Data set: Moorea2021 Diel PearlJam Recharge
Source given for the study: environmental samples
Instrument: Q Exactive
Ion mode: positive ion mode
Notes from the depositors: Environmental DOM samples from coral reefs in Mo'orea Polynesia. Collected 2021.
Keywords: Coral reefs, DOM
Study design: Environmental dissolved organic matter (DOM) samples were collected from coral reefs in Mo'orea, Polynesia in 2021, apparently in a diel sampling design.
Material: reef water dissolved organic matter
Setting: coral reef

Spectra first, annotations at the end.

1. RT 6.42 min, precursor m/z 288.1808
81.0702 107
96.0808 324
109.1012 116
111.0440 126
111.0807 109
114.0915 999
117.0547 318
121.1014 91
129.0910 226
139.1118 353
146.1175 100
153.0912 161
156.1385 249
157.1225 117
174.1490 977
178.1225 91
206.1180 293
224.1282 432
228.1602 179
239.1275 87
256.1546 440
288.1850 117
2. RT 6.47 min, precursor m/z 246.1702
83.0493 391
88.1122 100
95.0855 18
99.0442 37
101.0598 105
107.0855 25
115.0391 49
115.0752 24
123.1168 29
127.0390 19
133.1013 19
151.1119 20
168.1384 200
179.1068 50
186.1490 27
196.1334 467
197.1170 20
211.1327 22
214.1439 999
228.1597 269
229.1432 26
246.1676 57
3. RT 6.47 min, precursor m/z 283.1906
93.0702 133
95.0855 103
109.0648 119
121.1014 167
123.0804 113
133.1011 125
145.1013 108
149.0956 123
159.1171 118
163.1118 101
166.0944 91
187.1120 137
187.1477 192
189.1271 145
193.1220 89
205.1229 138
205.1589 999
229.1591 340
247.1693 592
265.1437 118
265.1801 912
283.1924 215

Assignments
1 (288.1808): Composition C14H26NO5+; not identified further.
Peak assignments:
  81.0702 = C6H9+
  96.0808 = C6H10N+
  109.1012 = C8H13+
  111.0440 = C6H7O2+
  111.0807 = C7H11O+
  114.0915 = C6H12NO+
  117.0547 = C5H9O3+
  121.1014 = C9H13+
  129.0910 = C7H13O2+
  139.1118 = C9H15O+
  146.1175 = C7H16NO2+
  153.0912 = C9H13O2+
  156.1385 = C9H18NO+
  157.1225 = C9H17O2+
  174.1490 = C9H20NO2+
  178.1225 = C11H16NO+
  206.1180 = C12H16NO2+
  224.1282 = C12H18NO3+
  228.1602 = C12H22NO3+
  239.1275 = C13H19O4+
  256.1546 = C13H22NO4+
2 (246.1702): Composition C12H24NO4+; not identified further.
Peak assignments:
  83.0493 = C5H7O+
  88.1122 = C5H14N+
  101.0598 = C5H9O2+
  115.0391 = C5H7O3+
  168.1384 = C10H18NO+
  179.1068 = C11H15O2+
  196.1334 = C11H18NO2+
  214.1439 = C11H20NO3+
  228.1597 = C12H22NO3+
  246.1676 = C12H24NO4+ precursor
3 (283.1906): Composition C16H27O4+; not identified further.
Peak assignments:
  93.0702 = C7H9+
  95.0855 = C7H11+
  109.0648 = C7H9O+
  121.1014 = C9H13+
  123.0804 = C8H11O+
  133.1011 = C10H13+
  145.1013 = C11H13+
  149.0956 = C10H13O+
  163.1118 = C11H15O+
  187.1120 = C13H15O+
  187.1477 = C14H19+
  189.1271 = C13H17O+
  193.1220 = C12H17O2+
  205.1229 = C13H17O2+
  205.1589 = C14H21O+
  229.1591 = C16H21O+
  247.1693 = C16H23O2+
  265.1801 = C16H25O3+
  283.1924 = C16H27O4+ precursor
